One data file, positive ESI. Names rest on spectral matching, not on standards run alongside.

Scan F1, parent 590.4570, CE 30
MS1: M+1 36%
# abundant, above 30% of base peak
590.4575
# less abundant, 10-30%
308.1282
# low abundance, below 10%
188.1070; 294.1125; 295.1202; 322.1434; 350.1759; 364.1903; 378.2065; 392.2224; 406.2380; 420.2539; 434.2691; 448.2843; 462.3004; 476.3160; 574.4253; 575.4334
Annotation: The ion is best explained as C39H60NO3+. RT 425 s.
Annotated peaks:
590.4575 = C39H60NO3+ (precursor)
575.4334 = C38H57NO3+•
574.4253 = C38H56NO3+ (loss of CH4)
476.3160 = C31H42NO3+
462.3004 = C30H40NO3+
448.2843 = C29H38NO3+
434.2691 = C28H36NO3+
420.2539 = C27H34NO3+
406.2380 = C26H32NO3+
392.2224 = C25H30NO3+
378.2065 = C24H28NO3+
364.1903 = C23H26NO3+
350.1759 = C22H24NO3+
322.1434 = C20H20NO3+
308.1282 = C19H18NO3+
295.1202 = C18H17NO3+•
294.1125 = C18H16NO3+
188.1070 = C12H14NO+

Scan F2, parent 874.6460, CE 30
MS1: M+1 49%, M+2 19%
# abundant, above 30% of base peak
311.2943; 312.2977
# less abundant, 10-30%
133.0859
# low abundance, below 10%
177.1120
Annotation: No confident match or formula. RT 428 s.

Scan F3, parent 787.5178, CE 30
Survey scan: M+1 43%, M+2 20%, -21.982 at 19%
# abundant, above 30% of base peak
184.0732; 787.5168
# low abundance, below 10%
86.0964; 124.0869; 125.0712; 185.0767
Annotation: Unassigned. RT 425 s.

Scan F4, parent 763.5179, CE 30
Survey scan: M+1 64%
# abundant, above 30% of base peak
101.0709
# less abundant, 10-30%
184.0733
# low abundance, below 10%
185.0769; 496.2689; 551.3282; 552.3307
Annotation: Unassigned. RT 425 s.

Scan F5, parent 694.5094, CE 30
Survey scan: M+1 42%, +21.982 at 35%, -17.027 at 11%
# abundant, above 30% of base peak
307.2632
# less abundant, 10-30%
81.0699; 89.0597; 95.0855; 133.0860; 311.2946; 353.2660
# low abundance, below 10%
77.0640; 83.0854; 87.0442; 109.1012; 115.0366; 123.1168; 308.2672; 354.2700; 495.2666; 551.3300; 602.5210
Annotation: Likely formula C36H68O11 ([M+NH4]+, ion C36H72NO11+). Class: Fatty Acyls. RT 426 s.
Annotated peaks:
311.2946 = C20H39O2+
307.2632 = C20H35O2+
133.0860 = C6H13O3+
109.1012 = C8H13+
95.0855 = C7H11+
89.0597 = C4H9O2+
81.0699 = C6H9+
Chance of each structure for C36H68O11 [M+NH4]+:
0.22 CCCCCC=CCC=CCCCCCCCC(=O)OCCOCCOCCOCCOCCOCCOCCOCCOCCO (in silico)
0.78 other

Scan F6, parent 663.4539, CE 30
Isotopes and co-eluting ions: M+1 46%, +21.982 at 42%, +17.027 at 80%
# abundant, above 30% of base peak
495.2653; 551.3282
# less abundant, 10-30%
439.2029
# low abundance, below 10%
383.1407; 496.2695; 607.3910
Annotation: [M+H]+ of Tris(2,4-di-tert-butylphenyl)phosphate (C42H63O4P); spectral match. CC(C)(C)c1cc(C(C)(C)C)ccc1OP(=O)(Oc1ccc(C(C)(C)C)cc1C(C)(C)C)Oc1ccc(C(C)(C)C)cc1C(C)(C)C. RT 427 s.
Annotated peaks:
607.3910 = C38H56O4P+ (loss of C4H8)
551.3282 = C34H48O4P+
495.2653 = C30H40O4P+
439.2029 = C26H32O4P+
383.1407 = C22H24O4P+

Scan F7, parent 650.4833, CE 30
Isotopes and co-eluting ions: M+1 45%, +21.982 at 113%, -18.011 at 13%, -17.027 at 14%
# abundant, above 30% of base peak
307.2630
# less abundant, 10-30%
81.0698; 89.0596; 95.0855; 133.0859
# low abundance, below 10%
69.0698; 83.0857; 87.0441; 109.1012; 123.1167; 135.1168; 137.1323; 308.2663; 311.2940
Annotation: Likely formula C34H64O10 ([M+NH4]+, ion C34H68NO10+). Class: Fatty Acyls. RT 426 s.
Annotated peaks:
311.2940 = C20H39O2+
307.2630 = C20H35O2+
109.1012 = C8H13+
95.0855 = C7H11+
81.0698 = C6H9+
Chance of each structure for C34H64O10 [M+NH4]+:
0.19 CCCCCC=CCC=CCCCCCCCC(=O)OCCOCCOCCOCCOCCOCCOCCOCCO (in silico)
0.81 other

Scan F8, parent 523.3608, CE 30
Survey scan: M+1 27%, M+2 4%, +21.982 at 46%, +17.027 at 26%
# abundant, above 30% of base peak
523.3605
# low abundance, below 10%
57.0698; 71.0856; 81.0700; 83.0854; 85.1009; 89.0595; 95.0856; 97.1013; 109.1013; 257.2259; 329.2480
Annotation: The ion is C28H52NaO7+. Class: Fatty Acyls. This ion alone may not settle the call. RT 425 s.
Annotated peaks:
523.3605 = C28H52NaO7+ (precursor)
257.2259 = C19H29+
109.1013 = C8H13+
97.1013 = C7H13+
95.0856 = C7H11+
85.1009 = C6H13+
83.0854 = C6H11+
81.0700 = C6H9+
71.0856 = C5H11+
57.0698 = C4H9+

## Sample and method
Organism or sample type: Lacticaseibacillus casei
Instrument: Thermo Orbitrap Exploris 120
Sample: dose: 1.5 mM; method: positive ion mode, reversed phase; material: bacterial cells; time: 2 hours; treatment: hydrogen peroxide oxidative stress; medium: MRS; genotype: wild type
Project: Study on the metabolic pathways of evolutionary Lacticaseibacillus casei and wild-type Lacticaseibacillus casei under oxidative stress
